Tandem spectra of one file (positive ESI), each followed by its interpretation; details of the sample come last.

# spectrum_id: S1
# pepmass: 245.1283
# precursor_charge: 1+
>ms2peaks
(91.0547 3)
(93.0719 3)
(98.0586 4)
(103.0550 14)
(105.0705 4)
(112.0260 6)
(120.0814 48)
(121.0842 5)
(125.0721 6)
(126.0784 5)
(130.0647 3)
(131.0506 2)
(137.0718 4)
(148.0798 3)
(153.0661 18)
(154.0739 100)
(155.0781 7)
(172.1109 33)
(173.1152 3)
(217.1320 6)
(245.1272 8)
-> Composition C14H17N2O2+; not identified further. Class: Carboxylic acids and derivatives. Eluted at 244 s.
Peaks: 103.0550: C8H7+ loss of C6H10N2O2; 105.0705: C8H9+ loss of C6H8N2O2; 120.0814: C8H10N+ loss of C6H7NO2; 125.0721: C6H9N2O+ loss of C8H8O; 137.0718: C7H9N2O+ loss of C7H8O; 153.0661: C7H9N2O2+ loss of C7H8; 172.1109: C12H14N+ loss of C2H3NO2; 217.1320: C13H17N2O+ loss of CO; 245.1272: C14H17N2O2+ (precursor)

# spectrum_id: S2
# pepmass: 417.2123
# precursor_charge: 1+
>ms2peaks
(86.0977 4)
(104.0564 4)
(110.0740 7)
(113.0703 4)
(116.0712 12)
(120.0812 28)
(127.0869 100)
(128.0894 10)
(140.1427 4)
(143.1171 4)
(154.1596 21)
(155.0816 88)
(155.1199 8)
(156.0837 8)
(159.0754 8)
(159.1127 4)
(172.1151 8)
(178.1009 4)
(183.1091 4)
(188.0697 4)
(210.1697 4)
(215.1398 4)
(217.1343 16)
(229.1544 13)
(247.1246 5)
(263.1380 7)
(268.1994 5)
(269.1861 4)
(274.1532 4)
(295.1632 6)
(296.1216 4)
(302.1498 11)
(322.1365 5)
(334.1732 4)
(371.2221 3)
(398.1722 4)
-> Ion C21H29N4O5+, likely [M+H]+ of C21H28N4O5; structure open. Class: Polypeptides. Eluted at 244 s.
Structure candidates for C21H28N4O5 [M+H]+, most likely first: NCC(=O)N1CCCC1C(=O)NC(Cc1ccccc1)C(=O)N1CCCC1C(=O)O (in silico) (0.18); not listed (0.82)
Peaks: 86.0977: C5H12N+; 113.0703: C5H9N2O+; 116.0712: C5H10NO2+; 120.0812: C8H10N+; 127.0869: C6H11N2O+; 154.1596: C10H20N+; 155.0816: C7H11N2O2+; 155.1199: C8H15N2O+; 159.0754: C6H11N2O3+; 217.1343: C13H17N2O+; 229.1544: C11H21N2O3+ loss of C10H8N2O2; 295.1632: C15H23N2O4+ loss of C6H6N2O; 302.1498: C16H20N3O3+ loss of C5H9NO2

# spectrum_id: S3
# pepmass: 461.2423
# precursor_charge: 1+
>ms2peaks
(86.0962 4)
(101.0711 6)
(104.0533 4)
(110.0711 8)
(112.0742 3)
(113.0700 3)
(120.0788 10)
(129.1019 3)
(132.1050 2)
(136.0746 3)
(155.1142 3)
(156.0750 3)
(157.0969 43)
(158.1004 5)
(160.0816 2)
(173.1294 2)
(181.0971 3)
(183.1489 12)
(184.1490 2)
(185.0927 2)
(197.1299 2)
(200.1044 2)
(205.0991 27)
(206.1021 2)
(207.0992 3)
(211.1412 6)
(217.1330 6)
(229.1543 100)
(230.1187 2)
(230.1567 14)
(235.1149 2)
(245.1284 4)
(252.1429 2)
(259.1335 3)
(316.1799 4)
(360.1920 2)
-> Ion C20H37N4O6S+, likely [M+H]+ of C20H36N4O6S; structure open. Class: Carboxylic acids and derivatives. Eluted at 246 s.
Structure candidates for C20H36N4O6S [M+H]+, most likely first: CCC(C)C(NC(=O)C1CCCN1C(=O)C(CCSC)NC(=O)C(N)C(C)O)C(=O)O (in silico) (0.13); CSCCC(NC(=O)C(N)C(C)O)C(=O)N1CCCC1C(=O)NC(CC(C)C)C(=O)O (in silico) (0.06); not listed (0.81)
Peaks: 86.0962: C5H12N+; 101.0711: C4H9N2O+; 104.0533: C4H10NS+; 110.0711: C5H8N3+; 157.0969: C7H13N2O2+; 183.1489: C10H19N2O+; 211.1412: C6H19N4O4+; 217.1330: C13H17N2O+; 229.1543: C11H21N2O3+

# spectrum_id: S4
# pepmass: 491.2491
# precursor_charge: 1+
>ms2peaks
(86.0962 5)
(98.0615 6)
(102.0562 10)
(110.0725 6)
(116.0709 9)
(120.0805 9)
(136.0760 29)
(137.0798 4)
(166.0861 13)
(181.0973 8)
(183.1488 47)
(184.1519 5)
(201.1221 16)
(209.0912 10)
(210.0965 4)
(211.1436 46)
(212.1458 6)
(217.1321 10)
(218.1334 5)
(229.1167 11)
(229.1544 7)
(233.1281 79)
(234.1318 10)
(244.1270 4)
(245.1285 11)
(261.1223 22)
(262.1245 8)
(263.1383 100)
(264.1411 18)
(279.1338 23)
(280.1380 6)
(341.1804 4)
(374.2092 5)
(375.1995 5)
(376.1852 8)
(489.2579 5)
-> Ion C24H35N4O7+, likely [M+H]+ of C24H34N4O7; structure open. Class: Carboxylic acids and derivatives. Eluted at 247 s.
Structure candidates for C24H34N4O7 [M+H]+, most likely first: CCC(C)C(NC(=O)C(N)CC(=O)O)C(=O)N1CCCC1C(=O)NC(Cc1ccccc1)C(=O)O (0.14); CC(C)C(NC(=O)C(N)CCC(=O)O)C(=O)N1CCCC1C(=O)NC(Cc1ccccc1)C(=O)O (in silico) (0.12); not listed (0.74)
Peaks: 86.0962: C5H12N+; 98.0615: C5H8NO+; 102.0562: C4H8NO2+; 110.0725: C5H8N3+; 116.0709: C5H10NO2+; 120.0805: C8H10N+; 136.0760: C8H10NO+; 166.0861: C9H12NO2+; 181.0973: C9H13N2O2+; 183.1488: C10H19N2O+; 201.1221: C9H17N2O3+; 211.1436: C11H19N2O2+; 229.1544: C11H21N2O3+; 233.1281: C13H17N2O2+; 245.1285: C14H17N2O2+; 374.2092: C20H28N3O4+ loss of C4H7NO3; 376.1852: C19H26N3O5+ loss of C5H9NO2

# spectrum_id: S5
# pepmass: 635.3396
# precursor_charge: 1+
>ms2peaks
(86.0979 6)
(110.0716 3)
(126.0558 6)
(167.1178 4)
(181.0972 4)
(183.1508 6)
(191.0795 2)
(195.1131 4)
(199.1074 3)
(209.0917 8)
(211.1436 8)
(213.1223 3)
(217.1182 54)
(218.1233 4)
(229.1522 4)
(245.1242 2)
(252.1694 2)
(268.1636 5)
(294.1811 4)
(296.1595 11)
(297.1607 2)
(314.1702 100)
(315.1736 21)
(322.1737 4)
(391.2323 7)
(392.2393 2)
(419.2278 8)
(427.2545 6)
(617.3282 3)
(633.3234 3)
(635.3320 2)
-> Ion C30H47N6O9+, likely [M+H]+ of C30H46N6O9; structure open. Class: Polypeptides. Eluted at 252 s.
Structure candidates for C30H46N6O9 [M+H]+, most likely first: CC(C)CC(NC(=O)C1CCCN1C(=O)C1CCC(=O)N1)C(=O)N1CCCC1C(=O)N1CCCC1C(=O)NC(C(=O)O)C(C)O (in silico) (0.13); CCC(C)C(NC(=O)C1CCCN1C(=O)C1CCC(=O)N1)C(=O)N1CCCC1C(=O)N1CCCC1C(=O)NC(C(=O)O)C(C)O (in silico) (0.03); not listed (0.84)
Peaks: 86.0979: C5H12N+; 126.0558: C6H8NO2+; 181.0972: C9H13N2O2+; 183.1508: C10H19N2O+; 195.1131: C10H15N2O2+; 209.0917: C10H13N2O3+; 211.1436: C11H19N2O2+

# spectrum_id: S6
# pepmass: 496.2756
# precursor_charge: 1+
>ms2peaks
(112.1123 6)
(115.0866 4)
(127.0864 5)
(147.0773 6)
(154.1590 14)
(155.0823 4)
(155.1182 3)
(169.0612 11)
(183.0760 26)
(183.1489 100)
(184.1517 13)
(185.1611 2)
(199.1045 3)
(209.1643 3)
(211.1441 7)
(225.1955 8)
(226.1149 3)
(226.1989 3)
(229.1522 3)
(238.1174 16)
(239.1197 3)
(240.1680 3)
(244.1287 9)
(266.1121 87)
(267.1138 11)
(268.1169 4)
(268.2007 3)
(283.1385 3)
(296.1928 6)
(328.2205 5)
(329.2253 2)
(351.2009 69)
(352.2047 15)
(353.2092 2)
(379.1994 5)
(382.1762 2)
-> Ion C23H38N5O7+, likely [M+H]+ of C23H37N5O7; structure open. Class: Polypeptides. Eluted at 259 s.
Structure candidates for C23H37N5O7 [M+H]+, most likely first: CCC(C)C(NC(=O)C1CCCN1C(=O)CNC(=O)C1CCC(=O)N1)C(=O)NC(C(=O)O)C(C)C (in silico) (0.15); CC(C)CC(NC(=O)C1CCCN1C(=O)CNC(=O)C1CCC(=O)N1)C(=O)NC(C(=O)O)C(C)C (in silico) (0.04); not listed (0.81)
Peaks: 112.1123: C7H14N+; 127.0864: C6H11N2O+; 147.0773: C5H11N2O3+; 154.1590: C10H20N+; 169.0612: C7H9N2O3+; 183.0760: C8H11N2O3+; 183.1489: C10H19N2O+; 211.1441: C11H19N2O2+; 296.1928: C10H26N5O5+; 379.1994: C18H27N4O5+ loss of C5H11NO2

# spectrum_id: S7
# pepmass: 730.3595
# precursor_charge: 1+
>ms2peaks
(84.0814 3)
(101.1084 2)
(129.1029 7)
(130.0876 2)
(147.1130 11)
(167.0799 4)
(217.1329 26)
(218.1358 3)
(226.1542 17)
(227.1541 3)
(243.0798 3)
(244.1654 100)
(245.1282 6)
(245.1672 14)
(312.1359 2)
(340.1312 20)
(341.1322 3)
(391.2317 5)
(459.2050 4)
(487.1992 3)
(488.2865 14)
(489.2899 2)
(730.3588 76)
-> Ion C35H52N7O8S+, likely [M+H]+ of C35H51N7O8S; structure open. Eluted at 270 s.
Structure candidates for C35H51N7O8S [M+H]+, most likely first: CSCCC(NC(=O)C1CCC(=O)N1)C(=O)N1CCCC1C(=O)NC(Cc1ccccc1)C(=O)N1CCCC1C(=O)NC(CCCCN)C(=O)O (in silico) (0.23); not listed (0.77)
Peaks: 129.1029: C6H13N2O+; 147.1130: C6H15N2O2+; 244.1654: C11H22N3O3+; 730.3588: C35H52N7O8S+ (precursor)

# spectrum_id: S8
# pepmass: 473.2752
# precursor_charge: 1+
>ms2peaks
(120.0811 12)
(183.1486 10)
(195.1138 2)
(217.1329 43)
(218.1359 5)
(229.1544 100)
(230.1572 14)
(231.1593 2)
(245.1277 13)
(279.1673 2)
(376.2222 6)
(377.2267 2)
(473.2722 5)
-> Ion C25H37N4O5+, likely [M+H]+ of C25H36N4O5; structure open. Class: Polypeptides. Eluted at 280 s.
Structure candidates for C25H36N4O5 [M+H]+, most likely first: CCC(C)C(NC(=O)C1CCCN1C(=O)C(Cc1ccccc1)NC(=O)C1CCCN1)C(=O)O (in silico) (0.19); CC(C)CC(NC(=O)C1CCCN1C(=O)C(Cc1ccccc1)NC(=O)C1CCCN1)C(=O)O (in silico) (0.03); not listed (0.78)
Peaks: 120.0811: C8H10N+; 183.1486: C10H19N2O+; 217.1329: C13H17N2O+; 229.1544: C11H21N2O3+; 376.2222: C20H30N3O4+ loss of C5H7NO; 473.2722: C25H37N4O5+ (precursor)

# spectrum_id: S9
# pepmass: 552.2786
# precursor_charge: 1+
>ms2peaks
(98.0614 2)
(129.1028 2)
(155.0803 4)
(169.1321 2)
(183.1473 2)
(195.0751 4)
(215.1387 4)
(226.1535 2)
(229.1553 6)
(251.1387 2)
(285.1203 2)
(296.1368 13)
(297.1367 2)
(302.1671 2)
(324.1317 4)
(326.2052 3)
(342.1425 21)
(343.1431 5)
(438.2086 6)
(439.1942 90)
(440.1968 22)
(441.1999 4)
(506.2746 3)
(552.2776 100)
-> Ion C27H39N5NaO6+, likely [M+Na]+ of C27H39N5O6; structure open. Class: Polypeptides. Eluted at 287 s.
Structure candidates for C27H39N5O6 [M+Na]+, most likely first: CCC(C)C(NC(=O)C1CCCN1C(=O)C(Cc1ccccc1)NC(=O)C1CCCN1C(=O)CN)C(=O)O (0.48); CC(C)CC(NC(=O)C1CCCN1C(=O)C(Cc1ccccc1)NC(=O)C1CCCN1C(=O)CN)C(=O)O (0.11); not listed (0.41)

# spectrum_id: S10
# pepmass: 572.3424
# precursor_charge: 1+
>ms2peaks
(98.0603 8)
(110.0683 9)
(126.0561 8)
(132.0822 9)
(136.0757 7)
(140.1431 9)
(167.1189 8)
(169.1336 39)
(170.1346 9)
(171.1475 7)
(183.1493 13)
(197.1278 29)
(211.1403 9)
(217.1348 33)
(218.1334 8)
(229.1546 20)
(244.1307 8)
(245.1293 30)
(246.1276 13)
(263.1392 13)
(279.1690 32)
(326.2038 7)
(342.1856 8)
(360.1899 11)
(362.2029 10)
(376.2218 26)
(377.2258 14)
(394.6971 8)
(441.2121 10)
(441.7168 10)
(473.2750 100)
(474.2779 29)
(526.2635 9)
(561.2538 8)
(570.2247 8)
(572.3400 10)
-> Ion C30H46N5O6+, likely [M+H]+ of C30H45N5O6; structure open. Class: Polypeptides. Eluted at 299 s.
Structure candidates for C30H45N5O6 [M+H]+, most likely first: CC(C)CC(NC(=O)C(Cc1ccccc1)NC(=O)C1CCCN1C(=O)C1CCCN1C(=O)C(N)C(C)C)C(=O)O (0.56); CCC(C)C(NC(=O)C(Cc1ccccc1)NC(=O)C1CCCN1C(=O)C1CCCN1C(=O)C(N)C(C)C)C(=O)O (in silico) (0.05); not listed (0.39)
Peaks: 98.0603: C5H8NO+; 126.0561: C6H8NO2+; 132.0822: C9H10N+; 136.0757: C8H10NO+; 140.1431: C9H18N+; 167.1189: C9H15N2O+; 169.1336: C9H17N2O+; 183.1493: C10H19N2O+; 211.1403: C6H19N4O4+; 217.1348: C13H17N2O+; 229.1546: C11H21N2O3+; 244.1307: C10H18N3O4+; 245.1293: C14H17N2O2+; 246.1276: C18H16N+; 263.1392: C14H19N2O3+; 326.2038: C11H28N5O6+; 342.1856: C19H24N3O3+; 362.2029: C14H28N5O6+; 441.2121: C23H29N4O5+ loss of C7H17NO; 473.2750: C25H37N4O5+ loss of C5H9NO; 572.3400: C30H46N5O6+ (precursor)

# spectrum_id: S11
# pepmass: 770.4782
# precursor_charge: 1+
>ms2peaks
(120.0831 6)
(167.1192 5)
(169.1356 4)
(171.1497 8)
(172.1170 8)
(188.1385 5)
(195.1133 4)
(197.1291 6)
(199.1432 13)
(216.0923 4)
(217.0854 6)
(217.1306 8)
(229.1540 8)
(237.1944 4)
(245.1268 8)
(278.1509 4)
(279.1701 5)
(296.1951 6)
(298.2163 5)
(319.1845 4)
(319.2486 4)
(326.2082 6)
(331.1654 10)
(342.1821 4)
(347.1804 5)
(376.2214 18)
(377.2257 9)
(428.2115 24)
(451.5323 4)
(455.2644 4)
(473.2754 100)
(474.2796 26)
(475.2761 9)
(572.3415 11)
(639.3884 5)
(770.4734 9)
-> Ion C40H64N7O8+, likely [M+H]+ of C40H63N7O8; structure open. Class: Polypeptides. Eluted at 326 s.
Structure candidates for C40H63N7O8 [M+H]+, most likely first: CC(C)CC(NC(=O)C(Cc1ccccc1)NC(=O)C1CCCN1C(=O)C1CCCN1C(=O)C(NC(=O)C(NC(=O)C(N)C(C)C)C(C)C)C(C)C)C(=O)O (in silico) (0.15); not listed (0.85)
Peaks: 120.0831: C8H10N+; 167.1192: C9H15N2O+; 169.1356: C9H17N2O+; 171.1497: C9H19N2O+; 197.1291: C10H17N2O2+; 217.1306: C8H17N4O3+; 229.1540: C11H21N2O3+

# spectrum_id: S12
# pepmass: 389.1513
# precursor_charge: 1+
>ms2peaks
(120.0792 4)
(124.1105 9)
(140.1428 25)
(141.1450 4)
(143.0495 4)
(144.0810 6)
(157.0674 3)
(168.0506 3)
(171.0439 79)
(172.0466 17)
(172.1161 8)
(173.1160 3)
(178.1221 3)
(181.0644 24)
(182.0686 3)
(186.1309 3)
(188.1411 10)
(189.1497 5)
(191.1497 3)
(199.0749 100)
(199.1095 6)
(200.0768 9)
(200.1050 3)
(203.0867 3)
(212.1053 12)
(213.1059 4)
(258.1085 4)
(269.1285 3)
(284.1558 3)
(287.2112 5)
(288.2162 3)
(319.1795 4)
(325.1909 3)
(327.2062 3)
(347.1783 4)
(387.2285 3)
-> Ion C20H25N2O4S+, likely [M+H]+ of C20H24N2O4S; structure open. Eluted at 330 s.
Structure candidates for C20H24N2O4S [M+H]+, most likely first: CCOc1ccc2ccccc2c1C(=O)N1CCN(S(=O)(=O)C2CC2)CC1 (0.48); CCOc1ccc2ccccc2c1C(=O)NCC1NC(C(=O)O)C(C)(C)S1 (0.18); C=CS(=O)(=O)NCC1CCN(C(=O)c2c(OCC)ccc3ccccc23)C1 (0.07); not listed (0.27)
Peaks: 140.1428: C9H18N+; 143.0495: C10H7O+; 144.0810: C10H10N+; 172.1161: C9H18NS+; 199.1095: C9H15N2O3+ loss of C11H10OS

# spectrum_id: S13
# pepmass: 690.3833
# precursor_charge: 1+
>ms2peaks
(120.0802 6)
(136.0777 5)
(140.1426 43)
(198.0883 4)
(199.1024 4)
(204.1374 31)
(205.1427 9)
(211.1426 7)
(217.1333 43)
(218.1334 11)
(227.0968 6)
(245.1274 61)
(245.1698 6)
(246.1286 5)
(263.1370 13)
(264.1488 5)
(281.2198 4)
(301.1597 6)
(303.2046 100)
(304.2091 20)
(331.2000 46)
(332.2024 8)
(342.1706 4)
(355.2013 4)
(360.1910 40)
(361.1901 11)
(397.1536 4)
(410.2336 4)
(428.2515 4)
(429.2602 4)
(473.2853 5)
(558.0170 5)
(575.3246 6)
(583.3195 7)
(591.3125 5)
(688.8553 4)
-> Ion C38H52N5O7+, likely [M+H]+ of C38H51N5O7; structure open. Eluted at 350 s.
Peaks: 120.0802: C8H10N+; 136.0777: C8H10NO+; 140.1426: C9H18N+; 198.0883: C8H12N3O3+; 199.1024: C4H15N4O5+; 217.1333: C13H17N2O+; 227.0968: C5H15N4O6+; 281.2198: C11H29N4O4+; 301.1597: C22H21O+; 575.3246: C33H43N4O5+ loss of C5H9NO2; 591.3125: C34H43N2O7+ loss of C4H9N3

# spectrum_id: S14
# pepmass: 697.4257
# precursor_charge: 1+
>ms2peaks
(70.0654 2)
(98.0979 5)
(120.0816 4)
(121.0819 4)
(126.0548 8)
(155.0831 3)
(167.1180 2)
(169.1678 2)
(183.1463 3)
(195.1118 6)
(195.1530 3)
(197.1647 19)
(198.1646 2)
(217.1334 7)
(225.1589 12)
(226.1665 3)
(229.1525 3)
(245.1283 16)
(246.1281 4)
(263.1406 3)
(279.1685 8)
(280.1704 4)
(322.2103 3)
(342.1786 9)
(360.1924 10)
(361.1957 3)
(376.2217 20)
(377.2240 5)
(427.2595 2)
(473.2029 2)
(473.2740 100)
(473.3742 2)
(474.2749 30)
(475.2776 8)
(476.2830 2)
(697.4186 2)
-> Ion C37H57N6O7+, likely [M+H]+ of C37H56N6O7; structure open. Class: Polypeptides. Eluted at 355 s.
Peaks: 98.0979: C6H12N+; 120.0816: C8H10N+; 126.0548: C6H8NO2+; 197.1647: C11H21N2O+; 217.1334: C13H17N2O+; 245.1283: C14H17N2O2+; 280.1704: C19H22NO+

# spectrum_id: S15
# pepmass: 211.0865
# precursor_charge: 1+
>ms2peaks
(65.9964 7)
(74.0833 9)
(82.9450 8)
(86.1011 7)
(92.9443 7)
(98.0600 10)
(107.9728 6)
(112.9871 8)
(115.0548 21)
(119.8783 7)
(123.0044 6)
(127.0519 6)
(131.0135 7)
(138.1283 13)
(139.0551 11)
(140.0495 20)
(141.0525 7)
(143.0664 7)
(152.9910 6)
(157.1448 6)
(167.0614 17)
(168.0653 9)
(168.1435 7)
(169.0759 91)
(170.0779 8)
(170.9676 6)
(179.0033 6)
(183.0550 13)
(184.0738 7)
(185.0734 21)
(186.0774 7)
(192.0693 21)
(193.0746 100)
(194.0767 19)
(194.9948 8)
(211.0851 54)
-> Ion C13H11N2O+, likely [M+H]+ of C13H10N2O; structure open. Eluted at 357 s.
Structure candidates for C13H10N2O [M+H]+, most likely first: 1-acetyl beta carboline, CC(=O)c1nccc2c1[nH]c1ccccc12 (0.31); not listed (0.69)
Peaks: 65.9964: C3NO+ loss of C10H11N; 115.0548: C9H7+ loss of C4H4N2O; 139.0551: C11H7+ loss of C2H4N2O; 140.0495: C10H6N+ loss of C3H5NO; 167.0614: C11H7N2+ loss of C2H4O; 169.0759: C11H9N2+ loss of C2H2O; 183.0550: C11H7N2O+ loss of C2H4; 185.0734: C11H9N2O+ loss of C2H2; 193.0746: C13H9N2+ loss of H2O; 211.0851: C13H11N2O+ (precursor)

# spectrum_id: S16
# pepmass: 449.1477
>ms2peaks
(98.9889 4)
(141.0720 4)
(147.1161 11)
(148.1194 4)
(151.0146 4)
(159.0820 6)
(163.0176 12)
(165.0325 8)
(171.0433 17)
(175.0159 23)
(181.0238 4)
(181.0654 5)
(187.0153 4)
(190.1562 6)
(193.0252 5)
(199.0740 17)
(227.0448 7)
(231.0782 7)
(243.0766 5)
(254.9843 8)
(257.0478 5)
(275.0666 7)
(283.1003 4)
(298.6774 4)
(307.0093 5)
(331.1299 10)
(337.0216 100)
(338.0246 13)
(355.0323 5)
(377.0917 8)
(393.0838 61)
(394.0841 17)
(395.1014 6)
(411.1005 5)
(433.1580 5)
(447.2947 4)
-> No confident match or formula. Eluted at 383 s.

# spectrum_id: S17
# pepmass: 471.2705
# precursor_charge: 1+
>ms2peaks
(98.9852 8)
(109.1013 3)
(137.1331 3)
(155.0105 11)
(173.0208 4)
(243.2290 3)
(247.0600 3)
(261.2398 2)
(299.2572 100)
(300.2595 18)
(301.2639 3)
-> Lipid LPG 15:0 (C21H43O9P, [M+H]+); chains and positions are not fixed. Eluted at 444 s.
Peaks: 98.9852: H4O4P+; 155.0105: C3H8O5P+; 173.0208: C3H10O6P+; 299.2572: C18H35O3+ loss of C3H9O6P

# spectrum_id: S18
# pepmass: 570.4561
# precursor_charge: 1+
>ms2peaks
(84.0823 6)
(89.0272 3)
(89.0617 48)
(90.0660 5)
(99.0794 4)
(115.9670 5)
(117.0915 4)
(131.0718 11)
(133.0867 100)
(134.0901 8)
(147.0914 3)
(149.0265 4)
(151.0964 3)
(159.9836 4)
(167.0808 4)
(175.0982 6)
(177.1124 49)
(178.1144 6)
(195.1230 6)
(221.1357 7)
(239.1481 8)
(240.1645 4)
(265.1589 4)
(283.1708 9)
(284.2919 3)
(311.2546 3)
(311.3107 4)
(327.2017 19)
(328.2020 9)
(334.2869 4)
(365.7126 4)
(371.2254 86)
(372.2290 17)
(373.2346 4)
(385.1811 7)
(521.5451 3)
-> Ion C29H64NO9+, likely [M+NH4]+ of C29H60O9; structure open. Class: Organooxygen compounds. Eluted at 491 s.
Structure candidates for C29H60O9 [M+NH4]+, most likely first: CCCCCCCCCCCC(C)OCCOCCOCCOCCOCCOCCOCCOCCO (0.26); CCCCCCCCCCCCCOCCOCCOCCOCCOCCOCCOCCOCCO (0.14); CCCCCCCCCCC(CC)OCCOCCOCCOCCOCCOCCOCCOCCO (in silico) (0.04); CCCCCCC(CCCCCC)OCCOCCOCCOCCOCCOCCOCCOCCO (in silico) (0.03); not listed (0.53)
Peaks: 89.0617: C4H9O2+; 131.0718: C6H11O3+; 133.0867: C6H13O3+; 175.0982: C8H15O4+; 177.1124: C8H17O4+; 195.1230: C8H19O5+; 221.1357: C17H17+; 239.1481: C10H23O6+; 327.2017: C14H31O8+; 371.2254: C16H35O9+ loss of C13H29N

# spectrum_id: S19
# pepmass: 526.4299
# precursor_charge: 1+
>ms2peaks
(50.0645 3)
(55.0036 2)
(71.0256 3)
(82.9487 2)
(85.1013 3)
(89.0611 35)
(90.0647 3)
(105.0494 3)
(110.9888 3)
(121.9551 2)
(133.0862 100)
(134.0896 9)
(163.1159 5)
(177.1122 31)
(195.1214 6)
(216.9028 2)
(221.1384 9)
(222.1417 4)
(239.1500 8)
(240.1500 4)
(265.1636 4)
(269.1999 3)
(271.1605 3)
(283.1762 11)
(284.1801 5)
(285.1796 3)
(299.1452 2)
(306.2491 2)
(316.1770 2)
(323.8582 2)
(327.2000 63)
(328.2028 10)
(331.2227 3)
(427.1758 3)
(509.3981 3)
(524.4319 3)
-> Ion C27H60NO8+, likely [M+NH4]+ of C27H56O8; structure open. Class: Organooxygen compounds. Eluted at 491 s.
Structure candidates for C27H56O8 [M+NH4]+, most likely first: CCCCCCCCCCCCCOCCOCCOCCOCCOCCOCCOCCO (0.19); CCCCCCCCCCCC(C)OCCOCCOCCOCCOCCOCCOCCO (in silico) (0.10); not listed (0.71)
Peaks: 195.1214: C8H19O5+; 239.1500: C10H23O6+; 283.1762: C12H27O7+; 327.2000: C14H31O8+ loss of C13H29N

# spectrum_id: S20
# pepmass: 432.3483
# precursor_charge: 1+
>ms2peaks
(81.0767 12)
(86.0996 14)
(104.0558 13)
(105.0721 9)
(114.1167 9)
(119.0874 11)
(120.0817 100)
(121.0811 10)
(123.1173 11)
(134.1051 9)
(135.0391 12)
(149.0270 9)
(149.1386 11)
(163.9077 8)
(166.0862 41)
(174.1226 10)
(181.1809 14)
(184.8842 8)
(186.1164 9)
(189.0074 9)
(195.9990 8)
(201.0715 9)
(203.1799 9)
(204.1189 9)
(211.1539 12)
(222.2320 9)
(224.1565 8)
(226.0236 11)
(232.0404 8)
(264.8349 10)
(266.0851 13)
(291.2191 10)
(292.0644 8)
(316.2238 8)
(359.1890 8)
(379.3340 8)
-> Composition C27H46NO3+; not identified further. Eluted at 530 s.
Peaks: 105.0721: C8H9+; 119.0874: C9H11+; 120.0817: C8H10N+; 123.1173: C9H15+; 166.0862: C9H12NO2+; 203.1799: C15H23+

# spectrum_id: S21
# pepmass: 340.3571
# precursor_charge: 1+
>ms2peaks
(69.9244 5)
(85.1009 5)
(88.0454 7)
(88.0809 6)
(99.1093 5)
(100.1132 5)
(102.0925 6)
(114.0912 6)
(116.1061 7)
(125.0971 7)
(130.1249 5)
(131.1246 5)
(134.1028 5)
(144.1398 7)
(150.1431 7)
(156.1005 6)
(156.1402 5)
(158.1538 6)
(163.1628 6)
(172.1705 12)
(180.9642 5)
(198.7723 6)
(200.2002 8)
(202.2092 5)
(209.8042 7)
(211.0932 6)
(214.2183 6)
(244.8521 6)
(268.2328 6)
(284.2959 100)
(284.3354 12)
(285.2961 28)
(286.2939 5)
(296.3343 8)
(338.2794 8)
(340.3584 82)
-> Ion C22H46NO+, likely [M+H]+ of C22H45NO; structure open. Class: Fatty Acyls. Eluted at 548 s.
Structure candidates for C22H45NO [M+H]+, most likely first: N-butyloctadecanamide, CCCCCCCCCCCCCCCCCC(=O)NCCCC (0.48); not listed (0.52)
Peaks: 85.1009: C6H13+; 100.1132: C6H14N+; 102.0925: C5H12NO+; 114.0912: C6H12NO+; 116.1061: C6H14NO+; 125.0971: C8H13O+; 130.1249: C7H16NO+; 144.1398: C8H18NO+ loss of C14H28; 156.1402: C9H18NO+ loss of C13H28; 158.1538: C9H20NO+ loss of C13H26; 172.1705: C10H22NO+ loss of C12H24; 200.2002: C12H26NO+ loss of C10H20; 214.2183: C13H28NO+ loss of C9H18; 284.2959: C18H38NO+ loss of C4H8; 284.3354: C19H42N+ loss of C3H4O; 296.3343: C20H42N+ loss of C2H4O; 340.3584: C22H46NO+ (precursor)

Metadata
Mass spectrometer: maxis
Preparation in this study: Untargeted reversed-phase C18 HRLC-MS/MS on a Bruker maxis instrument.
Run type: medium control
Medium: RPMI
Dataset: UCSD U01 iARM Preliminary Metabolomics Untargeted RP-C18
Keywords: UCSD U01
Repository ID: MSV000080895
